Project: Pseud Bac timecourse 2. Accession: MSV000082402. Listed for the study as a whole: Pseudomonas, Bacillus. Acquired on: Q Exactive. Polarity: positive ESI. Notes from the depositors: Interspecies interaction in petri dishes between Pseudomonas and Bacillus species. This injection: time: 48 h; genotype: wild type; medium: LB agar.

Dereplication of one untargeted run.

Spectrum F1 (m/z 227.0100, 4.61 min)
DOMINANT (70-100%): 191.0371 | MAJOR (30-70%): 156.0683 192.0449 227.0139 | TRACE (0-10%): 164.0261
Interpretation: Unknown.

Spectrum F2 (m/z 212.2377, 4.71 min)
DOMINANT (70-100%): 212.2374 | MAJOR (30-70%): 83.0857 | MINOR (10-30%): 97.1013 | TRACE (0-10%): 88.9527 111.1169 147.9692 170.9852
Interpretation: Ion formula C14H30N+; adduct and structure open. Estimated probability 1.00.
Peaks: 83.0857 C6H11+; 97.1013 C7H13+; 111.1169 C8H15+; 212.2374 C14H30N+ (precursor)

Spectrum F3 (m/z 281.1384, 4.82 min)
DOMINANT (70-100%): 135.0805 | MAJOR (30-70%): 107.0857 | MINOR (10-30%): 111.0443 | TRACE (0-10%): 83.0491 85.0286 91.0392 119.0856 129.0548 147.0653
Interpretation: Ion formula C15H21O5+; adduct and structure open. Estimated probability 0.99.
Chance of each structure for C15H22O6 [M+H-H2O]+: Cc1ccc(C2OC(CO)C(O)C(C(O)CO)O2)cc1C 9%; Cc1ccc(C2OCC(O)C(C(O)C(O)CO)O2)c(C)c1 5%; other 86%
Peaks: 83.0491 C5H7O+; 85.0286 C4H5O2+; 91.0392 C3H7O3+; 107.0857 C8H11+; 111.0443 C6H7O2+; 119.0856 C9H11+; 129.0548 C6H9O3+; 135.0805 C9H11O+; 147.0653 C6H11O4+

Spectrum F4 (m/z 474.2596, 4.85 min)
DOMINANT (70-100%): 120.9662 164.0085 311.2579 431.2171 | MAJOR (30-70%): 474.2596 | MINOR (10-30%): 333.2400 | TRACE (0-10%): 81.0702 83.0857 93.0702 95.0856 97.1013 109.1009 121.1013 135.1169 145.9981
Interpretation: Ion formula C21H42NNaO7P+; adduct and structure open. Likely class: Glycerophospholipids. Estimated probability 0.99.
Peaks: 81.0702 C6H9+; 83.0857 C6H11+; 93.0702 C7H9+; 95.0856 C7H11+; 97.1013 C7H13+; 109.1009 C8H13+; 121.1013 C9H13+; 135.1169 C10H15+; 145.9981 C2H6NNaO3P+; 164.0085 C2H8NNaO4P+; 311.2579 C19H35O3+; 333.2400 C19H34NaO3+; 431.2171 C19H37NaO7P+ (C2H5N lost); 474.2596 C21H42NNaO7P+ (precursor)

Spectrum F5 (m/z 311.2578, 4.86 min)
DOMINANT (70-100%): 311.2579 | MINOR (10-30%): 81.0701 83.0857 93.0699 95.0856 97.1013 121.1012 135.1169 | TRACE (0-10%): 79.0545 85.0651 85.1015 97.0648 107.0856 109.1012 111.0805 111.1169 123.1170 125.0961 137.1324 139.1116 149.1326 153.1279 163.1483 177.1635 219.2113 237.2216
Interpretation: Ion formula C19H35O3+; adduct and structure open. Estimated probability 1.00. Possibly an in-source product of F4.
Peaks: 79.0545 C6H7+; 81.0701 C6H9+; 83.0857 C6H11+; 85.0651 C5H9O+; 85.1015 C6H13+; 93.0699 C7H9+; 95.0856 C7H11+; 97.0648 C6H9O+; 97.1013 C7H13+; 107.0856 C8H11+; 109.1012 C8H13+; 111.0805 C7H11O+; 111.1169 C8H15+; 121.1012 C9H13+; 123.1170 C9H15+; 125.0961 C8H13O+; 135.1169 C10H15+; 137.1324 C10H17+; 139.1116 C9H15O+; 149.1326 C11H17+; 153.1279 C10H17O+; 163.1483 C12H19+; 177.1635 C13H21+; 219.2113 C16H27+ (C3H8O3 lost); 237.2216 C16H29O+ (C3H6O2 lost); 311.2579 C19H35O3+ (precursor)

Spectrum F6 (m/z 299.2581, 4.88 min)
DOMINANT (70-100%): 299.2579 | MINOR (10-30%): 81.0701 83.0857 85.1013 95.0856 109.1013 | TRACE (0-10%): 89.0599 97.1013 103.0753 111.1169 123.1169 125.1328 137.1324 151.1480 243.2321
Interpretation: Ion formula C18H35O3+; adduct and structure open. Estimated probability 1.00.
Peaks: 81.0701 C6H9+; 83.0857 C6H11+; 85.1013 C6H13+; 95.0856 C7H11+; 97.1013 C7H13+; 103.0753 C5H11O2+; 109.1013 C8H13+; 111.1169 C8H15+; 123.1169 C9H15+; 125.1328 C9H17+; 137.1324 C10H17+; 151.1480 C11H19+; 243.2321 C15H31O2+ (C3H4O lost); 299.2579 C18H35O3+ (precursor)

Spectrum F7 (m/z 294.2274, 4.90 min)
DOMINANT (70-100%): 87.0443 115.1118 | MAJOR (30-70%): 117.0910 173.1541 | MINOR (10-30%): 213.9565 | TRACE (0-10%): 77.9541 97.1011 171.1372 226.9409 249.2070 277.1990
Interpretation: Ion C14H32NO5+, likely [M+NH4]+ of C14H28O5; structure open. Estimated probability 0.97.
Chance of each structure for C14H28O5 [M+NH4]+: 2-[2-(2-butoxypropoxy)propoxy]propyl formate, CCCCOC(C)COC(C)COC(C)COC=O 9%; CCCCOCC(C)OCC(C)OCC(C)OC=O (in silico) 7%; CCCCOCCCOCCCOCCCOC=O (in silico) 3%; 2-[2-(2-butan-2-yloxypropoxy)propoxy]propyl formate, CCC(C)OC(C)COC(C)COC(C)COC=O 3%; other 78%
Peaks: 87.0443 C4H7O2+; 97.1011 C7H13+; 115.1118 C7H15O+; 117.0910 C6H13O2+; 173.1541 C10H21O2+; 249.2070 C13H29O4+ (CH3NO lost)

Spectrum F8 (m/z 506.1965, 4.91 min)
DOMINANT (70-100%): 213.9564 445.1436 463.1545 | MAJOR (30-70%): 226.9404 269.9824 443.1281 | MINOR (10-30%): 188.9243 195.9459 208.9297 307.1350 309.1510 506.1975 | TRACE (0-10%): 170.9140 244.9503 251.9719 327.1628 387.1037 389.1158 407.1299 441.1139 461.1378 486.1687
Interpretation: Not annotated.

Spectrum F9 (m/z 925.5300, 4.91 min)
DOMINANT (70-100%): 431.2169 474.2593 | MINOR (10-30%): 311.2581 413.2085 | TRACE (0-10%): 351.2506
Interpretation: Ion formula C42H84N2NaO14P2+; adduct and structure open. Likely class: Glycerophospholipids. Estimated probability 0.98.
Peaks: 474.2593 C21H42NNaO7P+

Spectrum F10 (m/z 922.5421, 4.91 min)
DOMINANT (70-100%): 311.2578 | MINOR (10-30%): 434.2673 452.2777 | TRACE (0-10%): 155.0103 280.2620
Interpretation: No confident match or formula.

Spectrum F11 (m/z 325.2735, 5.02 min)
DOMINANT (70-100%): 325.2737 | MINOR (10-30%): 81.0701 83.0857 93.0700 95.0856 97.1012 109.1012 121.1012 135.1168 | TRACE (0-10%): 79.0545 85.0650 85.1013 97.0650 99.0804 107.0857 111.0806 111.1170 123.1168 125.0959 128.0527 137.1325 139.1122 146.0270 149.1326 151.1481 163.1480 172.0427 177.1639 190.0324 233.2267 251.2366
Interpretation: Ion formula C20H37O3+; adduct and structure open. Likely class: Glycerolipids. Estimated probability 0.99.
Peaks: 79.0545 C6H7+; 81.0701 C6H9+; 83.0857 C6H11+; 85.0650 C5H9O+; 85.1013 C6H13+; 93.0700 C7H9+; 95.0856 C7H11+; 97.0650 C6H9O+; 97.1012 C7H13+; 99.0804 C6H11O+; 107.0857 C8H11+; 109.1012 C8H13+; 111.0806 C7H11O+; 111.1170 C8H15+; 121.1012 C9H13+; 123.1168 C9H15+; 125.0959 C8H13O+; 135.1168 C10H15+; 137.1325 C10H17+; 139.1122 C9H15O+; 149.1326 C11H17+; 151.1481 C11H19+; 163.1480 C12H19+; 177.1639 C13H21+; 233.2267 C17H29+ (C3H8O3 lost); 251.2366 C17H31O+ (C3H6O2 lost); 325.2737 C20H37O3+ (precursor)

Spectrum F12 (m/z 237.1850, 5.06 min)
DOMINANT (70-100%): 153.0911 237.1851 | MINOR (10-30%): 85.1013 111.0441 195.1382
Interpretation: 2-n-hexyl-5-n-propylresorcinol, C15H24O2, [M+H]+, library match (level 2). SMILES CCCCCCc1c(O)cc(CCC)cc1O. (Benzene and substituted derivatives).
Peaks: 85.1013 C6H13+; 111.0441 C6H7O2+; 153.0911 C9H13O2+ (C6H12 lost); 195.1382 C12H19O2+ (C3H6 lost); 237.1851 C15H25O2+ (precursor)

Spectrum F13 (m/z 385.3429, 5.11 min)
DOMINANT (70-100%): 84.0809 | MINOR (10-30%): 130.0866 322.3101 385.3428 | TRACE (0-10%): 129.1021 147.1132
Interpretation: Ion C22H45N2O3+, likely [M+H]+ of C22H44N2O3; structure open. Likely class: Carboxylic acids and derivatives. Estimated probability 0.99.
Chance of each structure for C22H44N2O3 [M+H]+: 2-amino-6-(hexadecanoylamino)hexanoic acid, CCCCCCCCCCCCCCCC(=O)NCCCCC(N)C(=O)O 18%; Lys-C16:0, CCCCCCCCCCCCCCCC(=O)NC(CCCCN)C(=O)O 12%; other 70%
Peaks: 84.0809 C5H10N+; 129.1021 C6H13N2O+; 130.0866 C6H12NO2+; 147.1132 C6H15N2O2+; 322.3101 C21H40NO+ (CH5NO2 lost); 385.3428 C22H45N2O3+ (precursor)

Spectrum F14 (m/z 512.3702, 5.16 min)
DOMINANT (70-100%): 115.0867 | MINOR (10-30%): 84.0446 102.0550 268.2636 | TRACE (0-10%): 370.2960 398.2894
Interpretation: Ion C27H50N3O6+, likely [M+H]+ of C27H49N3O6; structure open. Estimated probability 0.92.
Chance of each structure for C27H49N3O6 [M+H]+: CCCCCCCCCCCCCCC(O)CC(=O)NC(CCC(=O)O)C(=O)N1CCCC1C(N)=O (in silico) 6%; CCCCCCCCCCCCCCC(O)CC(=O)NC(CCC(=O)O)C(=O)NC1CCCNC1=O (in silico) 4%; other 90%
Peaks: 84.0446 C4H6NO+; 102.0550 C4H8NO2+; 115.0867 C5H11N2O+; 268.2636 C17H34NO+; 370.2960 C21H40NO4+; 398.2894 C22H40NO5+

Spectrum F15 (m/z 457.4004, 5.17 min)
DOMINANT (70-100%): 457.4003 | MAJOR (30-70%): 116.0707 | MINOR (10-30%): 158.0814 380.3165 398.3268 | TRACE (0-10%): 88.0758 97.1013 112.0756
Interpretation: Ion formula C26H53N2O4+; adduct and structure open. Estimated probability 0.99.
Peaks: 88.0758 C4H10NO+; 97.1013 C7H13+; 112.0756 C6H10NO+; 116.0707 C5H10NO2+; 158.0814 C7H12NO3+; 380.3165 C23H42NO3+ (C3H11NO lost); 398.3268 C23H44NO4+ (C3H9N lost); 457.4003 C26H53N2O4+ (precursor)

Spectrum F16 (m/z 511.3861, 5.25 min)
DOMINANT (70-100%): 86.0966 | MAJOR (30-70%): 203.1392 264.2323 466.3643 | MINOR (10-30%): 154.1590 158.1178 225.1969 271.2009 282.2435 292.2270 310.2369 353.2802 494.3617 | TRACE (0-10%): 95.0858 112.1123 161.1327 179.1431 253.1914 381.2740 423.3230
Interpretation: Ion formula C27H51N4O5+; adduct and structure open. Estimated probability 0.99.
Peaks: 86.0966 C5H12N+; 95.0858 C7H11+; 112.1123 C7H14N+; 154.1590 C10H20N+; 158.1178 C8H16NO2+; 161.1327 C12H17+; 179.1431 C12H19O+; 203.1392 C9H19N2O3+; 225.1969 C13H25N2O+; 253.1914 C14H25N2O2+; 264.2323 C17H30NO+; 271.2009 C14H27N2O3+; 282.2435 C17H32NO2+; 292.2270 C18H30NO2+; 353.2802 C20H37N2O3+; 381.2740 C21H37N2O4+; 423.3230 C24H43N2O4+ (C3H8N2O lost); 466.3643 C26H48N3O4+ (CH3NO lost)

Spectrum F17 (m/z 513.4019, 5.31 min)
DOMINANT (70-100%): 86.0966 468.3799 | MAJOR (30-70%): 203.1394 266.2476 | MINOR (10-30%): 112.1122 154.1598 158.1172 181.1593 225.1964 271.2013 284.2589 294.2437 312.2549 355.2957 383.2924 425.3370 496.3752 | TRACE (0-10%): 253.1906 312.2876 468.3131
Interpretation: Ion C27H53N4O5+, likely [M+NH4]+ of C27H49N3O5; structure open. Likely class: Peptidomimetics. Estimated probability 0.99.
Peaks: 86.0966 C5H12N+; 112.1122 C7H14N+; 154.1598 C10H20N+; 158.1172 C8H16NO2+; 181.1593 C12H21O+; 203.1394 C9H19N2O3+; 225.1964 C13H25N2O+; 253.1906 C14H25N2O2+; 266.2476 C17H32NO+; 271.2013 C14H27N2O3+; 284.2589 C17H34NO2+; 294.2437 C18H32NO2+; 355.2957 C20H39N2O3+; 383.2924 C24H37N3O+•; 425.3370 C24H45N2O4+ (C3H8N2O lost); 468.3799 C26H50N3O4+ (CH3NO lost); 496.3752 C27H50N3O5+ (NH3 lost)

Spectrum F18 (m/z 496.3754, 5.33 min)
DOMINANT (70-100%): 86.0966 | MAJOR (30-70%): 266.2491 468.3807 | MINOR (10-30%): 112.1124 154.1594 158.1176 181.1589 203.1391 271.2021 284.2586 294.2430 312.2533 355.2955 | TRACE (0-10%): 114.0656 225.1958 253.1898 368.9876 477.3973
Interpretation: Ion C27H50N3O5+, likely [M+H]+ of C27H49N3O5; structure open. Estimated probability 1.00.
Chance of each structure for C27H49N3O5 [M+H]+: CCCCCCCCCC1CC(=O)NC(CC(C)C)C(=O)NC(CC(C)C)C(=O)NC(C)C(=O)O1 (in silico) 14%; CCCCCCCCCC1CC(=O)NC(CC(C)C)C(=O)NC(C)C(=O)NC(CC(C)C)C(=O)O1 (in silico) 3%; other 83%
Peaks: 86.0966 C5H12N+; 112.1124 C7H14N+; 114.0656 C4H8N3O+; 154.1594 C10H20N+; 158.1176 C8H16NO2+; 181.1589 C12H21O+; 203.1391 C9H19N2O3+; 225.1958 C13H25N2O+; 266.2491 C17H32NO+; 271.2021 C14H27N2O3+; 284.2586 C17H34NO2+; 294.2430 C18H32NO2+; 312.2533 C18H34NO3+; 355.2955 C20H39N2O3+; 468.3807 C26H50N3O4+ (CO lost)
